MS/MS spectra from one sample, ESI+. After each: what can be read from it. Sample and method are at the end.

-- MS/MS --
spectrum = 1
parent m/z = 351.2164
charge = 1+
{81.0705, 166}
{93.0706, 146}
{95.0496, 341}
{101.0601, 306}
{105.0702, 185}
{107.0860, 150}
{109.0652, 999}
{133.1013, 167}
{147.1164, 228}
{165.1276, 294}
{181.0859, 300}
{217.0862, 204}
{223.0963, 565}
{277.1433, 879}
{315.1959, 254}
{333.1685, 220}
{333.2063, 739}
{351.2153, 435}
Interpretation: Ion formula C20H31O5+; adduct and structure open. Eluted at 7.2 min.
Fragment ions: m/z 81.0705 C6H9+; m/z 93.0706 C7H9+; m/z 95.0496 C6H7O+; m/z 101.0601 C5H9O2+; m/z 105.0702 C8H9+; m/z 107.0860 C8H11+; m/z 109.0652 C7H9O+; m/z 133.1013 C10H13+; m/z 147.1164 C11H15+; m/z 165.1276 C11H17O+ loss of C9H14O4; m/z 181.0859 C10H13O3+ loss of C10H18O2; m/z 223.0963 C12H15O4+ loss of C8H16O; m/z 277.1433 C16H21O4+ loss of C4H10O; m/z 315.1959 C20H27O3+ loss of 2 H2O; m/z 333.2063 C20H29O4+ loss of H2O; m/z 351.2153 C20H31O5+ (precursor)

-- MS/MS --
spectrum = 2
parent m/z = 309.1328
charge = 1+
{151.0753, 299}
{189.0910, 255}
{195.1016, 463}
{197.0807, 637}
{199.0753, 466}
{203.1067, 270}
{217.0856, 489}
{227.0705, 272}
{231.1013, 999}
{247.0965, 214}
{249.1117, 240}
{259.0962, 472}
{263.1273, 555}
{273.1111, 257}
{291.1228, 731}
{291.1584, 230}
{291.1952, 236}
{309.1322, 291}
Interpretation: C16H21O6+; most likely C16H20O6 as [M+H]+. No structure assigned. Eluted at 7.2 min.
Fragment ions: m/z 151.0753 C9H11O2+ loss of C7H10O4; m/z 189.0910 C12H13O2+ loss of C4H8O4; m/z 195.1016 C11H15O3+ loss of C5H6O3; m/z 197.0807 C10H13O4+ loss of C6H8O2; m/z 199.0753 C13H11O2+ loss of C3H10O4; m/z 203.1067 C13H15O2+ loss of C3H6O4; m/z 217.0856 C13H13O3+ loss of C3H8O3; m/z 227.0705 C14H11O3+ loss of C2H10O3; m/z 231.1013 C14H15O3+ loss of C2H6O3; m/z 247.0965 C14H15O4+ loss of C2H6O2; m/z 249.1117 C14H17O4+ loss of C2H4O2; m/z 259.0962 C15H15O4+ loss of CH6O2; m/z 263.1273 C15H19O4+ loss of CH2O2; m/z 291.1228 C16H19O5+ loss of H2O; m/z 309.1322 C16H21O6+ (precursor)

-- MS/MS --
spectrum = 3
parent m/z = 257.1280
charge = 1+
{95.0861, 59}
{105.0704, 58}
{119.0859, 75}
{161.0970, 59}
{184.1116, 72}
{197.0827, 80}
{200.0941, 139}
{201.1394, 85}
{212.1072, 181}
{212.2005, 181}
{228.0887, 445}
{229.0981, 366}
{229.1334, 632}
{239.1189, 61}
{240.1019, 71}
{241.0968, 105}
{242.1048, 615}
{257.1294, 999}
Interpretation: Ion formula C15H17N2O2+; adduct and structure open. Eluted at 7.2 min.
Fragment ions: m/z 95.0861 C7H11+ loss of C8H6N2O2; m/z 105.0704 C8H9+ loss of C7H8N2O2; m/z 119.0859 C9H11+ loss of C6H6N2O2; m/z 161.0970 C11H13O+ loss of C4H4N2O; m/z 184.1116 C13H14N+ loss of C2H3NO2; m/z 197.0827 C13H11NO+•; m/z 200.0941 C12H12N2O+•; m/z 201.1394 C13H17N2+ loss of C2O2; m/z 212.1072 C14H14NO+ loss of CH3NO; m/z 228.0887 C13H12N2O2+•; m/z 229.0981 C13H13N2O2+ loss of C2H4; m/z 229.1334 C14H17N2O+ loss of CO; m/z 239.1189 C15H15N2O+ loss of H2O; m/z 240.1019 C15H14NO2+ loss of NH3; m/z 241.0968 C14H13N2O2+ loss of CH4; m/z 242.1048 C14H14N2O2+•; m/z 257.1294 C15H17N2O2+ (precursor)

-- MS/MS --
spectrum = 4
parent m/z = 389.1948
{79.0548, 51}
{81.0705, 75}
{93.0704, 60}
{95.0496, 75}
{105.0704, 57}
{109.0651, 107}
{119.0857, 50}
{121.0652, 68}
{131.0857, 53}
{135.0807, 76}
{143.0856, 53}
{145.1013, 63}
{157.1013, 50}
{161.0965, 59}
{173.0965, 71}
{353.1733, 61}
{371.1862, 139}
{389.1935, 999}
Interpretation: No annotation. Eluted at 7.3 min.

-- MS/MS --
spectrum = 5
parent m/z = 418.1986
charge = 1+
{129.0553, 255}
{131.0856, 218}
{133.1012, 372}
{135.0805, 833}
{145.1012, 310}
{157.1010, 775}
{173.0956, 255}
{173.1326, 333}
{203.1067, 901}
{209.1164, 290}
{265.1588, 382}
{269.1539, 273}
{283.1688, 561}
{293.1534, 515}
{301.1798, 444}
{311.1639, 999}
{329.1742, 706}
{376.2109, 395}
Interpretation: Ion formula C20H33ClNO6+; adduct and structure open. Another ion of the same compound would help confirm this. Eluted at 7.3 min.
Fragment ions: m/z 129.0553 C6H9O3+; m/z 131.0856 C10H11+; m/z 133.1012 C10H13+; m/z 135.0805 C9H11O+; m/z 145.1012 C11H13+; m/z 157.1010 C12H13+; m/z 173.0956 C12H13O+; m/z 173.1326 C13H17+; m/z 203.1067 C13H15O2+; m/z 209.1164 C12H17O3+; m/z 265.1588 C19H21O+ loss of CH12ClNO5; m/z 269.1539 C18H21O2+ loss of C2H12ClNO4; m/z 283.1688 C19H23O2+ loss of CH10ClNO4; m/z 293.1534 C17H24ClNO+•; m/z 301.1798 C19H25O3+ loss of CH8ClNO3; m/z 311.1639 C17H26ClNO2+•; m/z 329.1742 C14H30ClO6+ loss of C6H3N

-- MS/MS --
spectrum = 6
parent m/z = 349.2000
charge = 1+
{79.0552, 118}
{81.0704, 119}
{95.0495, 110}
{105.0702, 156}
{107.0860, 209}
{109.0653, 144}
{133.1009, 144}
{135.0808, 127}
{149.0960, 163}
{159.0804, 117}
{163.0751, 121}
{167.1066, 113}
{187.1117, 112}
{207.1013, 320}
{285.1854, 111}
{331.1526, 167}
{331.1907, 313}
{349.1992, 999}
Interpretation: Not annotated. Eluted at 7.4 min.

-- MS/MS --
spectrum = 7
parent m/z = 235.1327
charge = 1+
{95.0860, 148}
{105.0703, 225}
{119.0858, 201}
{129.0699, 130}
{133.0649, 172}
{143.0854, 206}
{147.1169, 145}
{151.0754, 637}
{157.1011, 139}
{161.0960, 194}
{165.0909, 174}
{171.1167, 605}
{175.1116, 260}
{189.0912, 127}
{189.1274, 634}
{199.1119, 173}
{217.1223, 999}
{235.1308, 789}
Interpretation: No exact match. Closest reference: parthenolide, C=C1C(=O)OC2C1CCC(C)=CCCC1(C)OC21 ([M+H]+ 249.1485), shifted by -14.0157 (-CH2). Formula C14H18O3, [M+H]+. Suggests one CH2 fewer (demethylated form or lower homolog). The formula is firmer than the structure. Eluted at 7.4 min.
Fragment ions: m/z 95.0860 C7H11+ loss of C7H8O3; m/z 105.0703 C8H9+ loss of C6H10O3; m/z 119.0858 C9H11+ loss of C5H8O3; m/z 129.0699 C10H9+ loss of C4H10O3; m/z 133.0649 C9H9O+ loss of C5H10O2; m/z 143.0854 C11H11+ loss of C3H8O3; m/z 147.1169 C11H15+ loss of C3H4O3; m/z 151.0754 C9H11O2+ loss of C5H8O; m/z 157.1011 C12H13+ loss of C2H6O3; m/z 161.0960 C11H13O+ loss of C3H6O2; m/z 171.1167 C13H15+ loss of CH2O2 + H2O; m/z 175.1116 C12H15O+ loss of C2H4O2; m/z 189.0912 C12H13O2+ loss of C2H6O; m/z 189.1274 C13H17O+ loss of CH2O2; m/z 199.1119 C14H15O+ loss of 2 H2O; m/z 217.1223 C14H17O2+ loss of H2O; m/z 235.1308 C14H19O3+ (precursor)

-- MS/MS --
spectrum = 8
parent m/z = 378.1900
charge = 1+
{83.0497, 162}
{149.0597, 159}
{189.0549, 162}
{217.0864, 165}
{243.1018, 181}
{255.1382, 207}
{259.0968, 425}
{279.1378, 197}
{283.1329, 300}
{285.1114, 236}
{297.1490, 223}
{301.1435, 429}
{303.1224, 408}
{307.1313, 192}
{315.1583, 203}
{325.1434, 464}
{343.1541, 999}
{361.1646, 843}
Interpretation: C20H28NO6+; most likely C20H24O6 as [M+NH4]+. No structure assigned. Eluted at 7.4 min.
Fragment ions: m/z 83.0497 C5H7O+; m/z 149.0597 C9H9O2+; m/z 189.0549 C11H9O3+ loss of C9H19NO3; m/z 217.0864 C13H13O3+ loss of C7H15NO3; m/z 243.1018 C15H15O3+ loss of C5H13NO3; m/z 255.1382 C17H19O2+ loss of C3H9NO4; m/z 259.0968 C15H15O4+ loss of C5H13NO2; m/z 279.1378 C19H19O2+ loss of CH9NO4; m/z 283.1329 C18H19O3+ loss of C2H9NO3; m/z 285.1114 C17H17O4+ loss of C3H11NO2; m/z 297.1490 C19H21O3+ loss of CH7NO3; m/z 301.1435 C18H21O4+ loss of C2H7NO2; m/z 303.1224 C17H19O5+ loss of C3H9NO; m/z 315.1583 C19H23O4+ loss of CH5NO2; m/z 325.1434 C20H21O4+ loss of 2 H2O + NH3; m/z 343.1541 C20H23O5+ loss of H2O + NH3; m/z 361.1646 C20H25O6+ loss of NH3

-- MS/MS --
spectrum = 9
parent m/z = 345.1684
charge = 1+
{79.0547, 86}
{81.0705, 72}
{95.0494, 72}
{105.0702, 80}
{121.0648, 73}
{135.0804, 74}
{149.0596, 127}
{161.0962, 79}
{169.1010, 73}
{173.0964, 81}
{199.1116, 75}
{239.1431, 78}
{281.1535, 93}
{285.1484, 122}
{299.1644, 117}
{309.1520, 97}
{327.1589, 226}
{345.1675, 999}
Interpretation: Unassigned. Eluted at 7.4 min.

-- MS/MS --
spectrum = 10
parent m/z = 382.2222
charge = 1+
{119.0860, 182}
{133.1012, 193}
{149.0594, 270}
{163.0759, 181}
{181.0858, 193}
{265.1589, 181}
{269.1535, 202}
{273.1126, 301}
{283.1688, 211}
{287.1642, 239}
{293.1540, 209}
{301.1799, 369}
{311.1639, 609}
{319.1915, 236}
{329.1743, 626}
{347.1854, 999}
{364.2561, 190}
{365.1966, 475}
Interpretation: C20H32NO6+; most likely C20H28O6 as [M+NH4]+. No structure assigned. Eluted at 7.5 min.
Fragment ions: m/z 119.0860 C9H11+; m/z 133.1012 C10H13+; m/z 149.0594 C9H9O2+; m/z 163.0759 C10H11O2+; m/z 181.0858 C10H13O3+; m/z 265.1589 C19H21O+ loss of CH11NO5; m/z 269.1535 C18H21O2+ loss of C2H11NO4; m/z 283.1688 C19H23O2+ loss of CH9NO4; m/z 287.1642 C18H23O3+ loss of C2H9NO3; m/z 293.1540 C20H21O2+ loss of H11NO4; m/z 301.1799 C19H25O3+ loss of CH7NO3; m/z 311.1639 C20H23O3+ loss of H9NO3; m/z 319.1915 C19H27O4+ loss of CH5NO2; m/z 329.1743 C20H25O4+ loss of 2 H2O + NH3; m/z 347.1854 C20H27O5+ loss of H2O + NH3; m/z 365.1966 C20H29O6+ loss of NH3

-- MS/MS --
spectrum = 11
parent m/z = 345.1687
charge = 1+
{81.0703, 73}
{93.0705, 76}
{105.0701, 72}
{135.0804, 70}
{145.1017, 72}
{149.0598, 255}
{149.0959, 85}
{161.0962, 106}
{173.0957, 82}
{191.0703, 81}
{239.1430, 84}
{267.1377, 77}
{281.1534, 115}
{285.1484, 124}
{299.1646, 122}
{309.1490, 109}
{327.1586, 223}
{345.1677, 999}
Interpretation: Unknown. Eluted at 7.7 min.

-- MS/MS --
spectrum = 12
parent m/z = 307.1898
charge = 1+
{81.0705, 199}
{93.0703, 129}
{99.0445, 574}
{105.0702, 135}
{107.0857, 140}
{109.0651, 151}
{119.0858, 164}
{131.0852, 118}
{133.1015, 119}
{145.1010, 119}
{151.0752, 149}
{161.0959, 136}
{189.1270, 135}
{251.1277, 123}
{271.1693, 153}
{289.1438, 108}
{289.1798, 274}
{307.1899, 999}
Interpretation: Ion formula C18H27O4+; adduct and structure open. Eluted at 7.7 min.
Fragment ions: m/z 81.0705 C6H9+; m/z 93.0703 C7H9+; m/z 99.0445 C5H7O2+; m/z 105.0702 C8H9+; m/z 107.0857 C8H11+; m/z 109.0651 C7H9O+ loss of C11H18O3; m/z 119.0858 C9H11+ loss of C9H16O4; m/z 131.0852 C10H11+ loss of C8H16O4; m/z 133.1015 C10H13+ loss of C8H14O4; m/z 145.1010 C11H13+ loss of C7H14O4; m/z 151.0752 C9H11O2+ loss of C9H16O2; m/z 161.0959 C11H13O+ loss of C7H14O3; m/z 189.1270 C13H17O+ loss of C5H10O3; m/z 251.1277 C14H19O4+ loss of C4H8; m/z 271.1693 C18H23O2+ loss of 2 H2O; m/z 289.1798 C18H25O3+ loss of H2O; m/z 307.1899 C18H27O4+ (precursor)

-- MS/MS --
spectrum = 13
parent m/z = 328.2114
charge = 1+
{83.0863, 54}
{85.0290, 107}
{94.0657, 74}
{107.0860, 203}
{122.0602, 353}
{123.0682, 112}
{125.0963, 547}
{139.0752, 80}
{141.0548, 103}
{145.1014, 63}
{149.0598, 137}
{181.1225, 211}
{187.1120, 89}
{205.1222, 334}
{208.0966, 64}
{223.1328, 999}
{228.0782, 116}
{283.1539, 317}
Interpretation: Ion formula C17H30NO5+; adduct and structure open. Eluted at 7.8 min.
Fragment ions: m/z 83.0863 C6H11+; m/z 85.0290 C4H5O2+; m/z 107.0860 C8H11+; m/z 125.0963 C8H13O+; m/z 139.0752 C8H11O2+ loss of C9H19NO3; m/z 141.0548 C7H9O3+ loss of C10H21NO2; m/z 145.1014 C11H13+ loss of C6H17NO5; m/z 149.0598 C9H9O2+ loss of C8H21NO3; m/z 181.1225 C11H17O2+ loss of C6H13NO3; m/z 223.1328 C13H19O3+ loss of C4H11NO2; m/z 283.1539 C15H23O5+ loss of C2H7N

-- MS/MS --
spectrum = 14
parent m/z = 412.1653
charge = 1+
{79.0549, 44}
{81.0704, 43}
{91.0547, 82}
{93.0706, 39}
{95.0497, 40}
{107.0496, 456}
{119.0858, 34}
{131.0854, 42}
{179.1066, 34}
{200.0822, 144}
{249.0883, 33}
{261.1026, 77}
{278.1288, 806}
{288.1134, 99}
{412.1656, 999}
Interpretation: Level 3: C25H21N3O3 | [M+H]+ | Coelenteramide or isomer | c1ccccc1Cc1nc(-c2ccc(O)cc2)cnc1NC(=O)Cc1ccc(O)cc1. Class: Benzenoids / Benzene and substituted derivatives. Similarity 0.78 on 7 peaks. Eluted at 7.9 min.
Fragment ions: m/z 91.0547 C7H7+; m/z 107.0496 C7H7O+; m/z 200.0822 C11H10N3O+; m/z 261.1026 C17H13N2O+ loss of C8H9NO2; m/z 278.1288 C17H16N3O+ loss of C8H6O2; m/z 288.1134 C18H14N3O+ loss of C7H8O2; m/z 412.1656 C25H22N3O3+ (precursor)

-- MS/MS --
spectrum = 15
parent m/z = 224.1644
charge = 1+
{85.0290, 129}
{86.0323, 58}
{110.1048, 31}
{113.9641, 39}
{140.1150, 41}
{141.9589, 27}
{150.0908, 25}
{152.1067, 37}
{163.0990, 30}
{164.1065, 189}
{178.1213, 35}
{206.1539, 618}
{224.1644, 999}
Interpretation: Ion formula C13H22NO2+; adduct and structure open. Eluted at 7.9 min.
Fragment ions: m/z 85.0290 C4H5O2+ loss of C9H17N; m/z 150.0908 C9H12NO+ loss of C4H10O; m/z 152.1067 C9H14NO+ loss of C4H8O; m/z 164.1065 C10H14NO+ loss of C3H8O; m/z 206.1539 C13H20NO+ loss of H2O; m/z 224.1644 C13H22NO2+ (precursor)

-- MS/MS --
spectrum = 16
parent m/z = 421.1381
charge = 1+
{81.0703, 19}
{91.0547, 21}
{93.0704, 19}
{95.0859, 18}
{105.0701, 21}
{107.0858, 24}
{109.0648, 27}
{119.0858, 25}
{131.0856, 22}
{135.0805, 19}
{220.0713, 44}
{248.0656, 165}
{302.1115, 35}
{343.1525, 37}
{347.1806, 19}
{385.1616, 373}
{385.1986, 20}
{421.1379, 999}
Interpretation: C20H27ClNaO6+; most likely C20H27ClO6 as [M+Na]+. No structure assigned. Eluted at 8.0 min.
Fragment ions: m/z 81.0703 C6H9+; m/z 91.0547 C7H7+; m/z 93.0704 C7H9+; m/z 95.0859 C7H11+; m/z 105.0701 C8H9+; m/z 107.0858 C8H11+; m/z 109.0648 C7H9O+; m/z 119.0858 C9H11+; m/z 131.0856 C10H11+; m/z 135.0805 C9H11O+; m/z 220.0713 C10H13NaO4+•; m/z 248.0656 C11H13NaO5+•; m/z 343.1525 C18H24NaO5+ loss of C2H3ClO; m/z 385.1616 C20H26NaO6+ loss of HCl; m/z 421.1379 C20H27ClNaO6+ (precursor)
Ranked candidates for C20H27ClO6 [M+Na]+: CC(C)C1(O)C(Cl)C2OC23C2(C)CCC4=C(COC4=O)C2CCC3(O)C1O, p=10%; CC(C)C1C(Cl)C2OC23C2(C)CC(O)C4C(=O)OCC4C2CC2OC23C1O, p=7%; C=C1CCC(O)C2(C)C=CC(=O)C(C)C2C(O)C2(O)C(C)C(=O)OC2C1Cl, p=5%; something else, p=78%

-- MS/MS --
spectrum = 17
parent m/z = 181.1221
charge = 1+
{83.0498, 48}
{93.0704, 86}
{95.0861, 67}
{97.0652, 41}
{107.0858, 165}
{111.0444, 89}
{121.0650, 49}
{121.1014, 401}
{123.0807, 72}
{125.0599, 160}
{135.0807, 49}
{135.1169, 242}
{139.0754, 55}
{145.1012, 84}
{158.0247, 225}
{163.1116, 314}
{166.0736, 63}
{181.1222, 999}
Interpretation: Formula C11H16O2, ion [M+H]+. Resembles Dihydroactinidiolide (CC1(C)CCCC2(C)OC(=O)C=C12) but not peak for peak; possibly an isomer. Belongs to Organoheterocyclic compounds > Benzofurans. Eluted at 8.0 min.
Fragment ions: m/z 93.0704 C7H9+ loss of C4H8O2; m/z 95.0861 C7H11+ loss of C4H6O2; m/z 97.0652 C6H9O+ loss of C5H8O; m/z 107.0858 C8H11+ loss of C3H6O2; m/z 111.0444 C6H7O2+ loss of C5H10; m/z 121.0650 C8H9O+ loss of C3H8O; m/z 121.1014 C9H13+ loss of C2H4O2; m/z 123.0807 C8H11O+ loss of C3H6O; m/z 125.0599 C7H9O2+ loss of C4H8; m/z 135.1169 C10H15+ loss of CH2O2; m/z 139.0754 C8H11O2+ loss of C3H6; m/z 145.1012 C11H13+ loss of 2 H2O; m/z 163.1116 C11H15O+ loss of H2O; m/z 181.1222 C11H17O2+ (precursor)

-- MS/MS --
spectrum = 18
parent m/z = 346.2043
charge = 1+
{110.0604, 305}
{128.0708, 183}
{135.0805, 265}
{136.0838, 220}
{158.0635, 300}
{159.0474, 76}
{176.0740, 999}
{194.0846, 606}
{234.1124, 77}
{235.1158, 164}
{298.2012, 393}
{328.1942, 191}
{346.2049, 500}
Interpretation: Best ion formula, uncertain: C17H32NO4S+. Eluted at 8.0 min.
Fragment ions: m/z 110.0604 C6H8NO+; m/z 128.0708 C6H10NO2+; m/z 135.0805 C9H11O+; m/z 158.0635 C7H12NOS+ loss of C10H20O3; m/z 159.0474 C7H11O2S+ loss of C10H21NO2; m/z 176.0740 C7H14NO2S+ loss of C10H18O2; m/z 194.0846 C7H16NO3S+ loss of C10H16O; m/z 235.1158 C14H19OS+ loss of C3H13NO3; m/z 298.2012 C16H28NO4+ loss of CH4S; m/z 328.1942 C17H30NO3S+ loss of H2O; m/z 346.2049 C17H32NO4S+ (precursor)

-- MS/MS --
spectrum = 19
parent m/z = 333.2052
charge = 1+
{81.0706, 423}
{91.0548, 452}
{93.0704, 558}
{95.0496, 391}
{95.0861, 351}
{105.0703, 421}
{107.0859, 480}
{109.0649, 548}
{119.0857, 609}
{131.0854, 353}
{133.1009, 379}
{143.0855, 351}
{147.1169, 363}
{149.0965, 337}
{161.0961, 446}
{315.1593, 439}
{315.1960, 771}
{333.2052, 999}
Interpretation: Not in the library, but it fragments like 4-Androsten-11beta-ol-3,17-dione (CC12CC(O)C3C(CCC4=CC(=O)CCC43C)C1CCC2=O) offset by +30.0106 = +CH2O. Likely C20H28O4, observed as [M+H]+. The scaffold is a hypothesis. Eluted at 8.1 min.
Fragment ions: m/z 81.0706 C6H9+; m/z 91.0548 C7H7+; m/z 93.0704 C7H9+; m/z 95.0496 C6H7O+; m/z 95.0861 C7H11+; m/z 105.0703 C8H9+; m/z 107.0859 C8H11+; m/z 109.0649 C7H9O+; m/z 119.0857 C9H11+; m/z 131.0854 C10H11+; m/z 133.1009 C10H13+; m/z 143.0855 C11H11+ loss of C9H18O4; m/z 147.1169 C11H15+ loss of C9H14O4; m/z 149.0965 C10H13O+ loss of C10H16O3; m/z 161.0961 C11H13O+ loss of C9H16O3; m/z 333.2052 C20H29O4+ (precursor)

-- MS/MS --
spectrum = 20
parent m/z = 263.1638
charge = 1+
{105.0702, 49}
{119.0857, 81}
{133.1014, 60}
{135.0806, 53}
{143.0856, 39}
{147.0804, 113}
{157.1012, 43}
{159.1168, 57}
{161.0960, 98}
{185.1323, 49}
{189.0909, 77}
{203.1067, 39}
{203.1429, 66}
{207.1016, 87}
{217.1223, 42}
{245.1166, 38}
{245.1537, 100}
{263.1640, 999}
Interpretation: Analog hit: Terrecyclic Acid | C=C1C(=O)CC2C3CCC(C(=O)O)C12CC3(C)C | [M+H]+ | delta +14.0157 | +CH2. So [M+H]+ of C16H22O3. The formula is firmer than the structure. Eluted at 8.1 min.
Fragment ions: m/z 105.0702 C8H9+ loss of C8H14O3; m/z 119.0857 C9H11+ loss of C7H12O3; m/z 133.1014 C10H13+ loss of C6H10O3; m/z 143.0856 C11H11+ loss of C5H12O3; m/z 147.0804 C10H11O+ loss of C6H12O2; m/z 157.1012 C12H13+ loss of C4H10O3; m/z 159.1168 C12H15+ loss of C4H8O3; m/z 161.0960 C11H13O+ loss of C5H10O2; m/z 185.1323 C14H17+ loss of C2H6O3; m/z 189.0909 C12H13O2+ loss of C4H10O; m/z 203.1429 C14H19O+ loss of C2H4O2; m/z 207.1016 C12H15O3+ loss of C4H8; m/z 245.1537 C16H21O2+ loss of H2O; m/z 263.1640 C16H23O3+ (precursor)

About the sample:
Source given for the study: environmental samples
MS platform: Q Exactive
Method: IODA acquisition, positive mode
Material: seawater dissolved organic matter
Dataset: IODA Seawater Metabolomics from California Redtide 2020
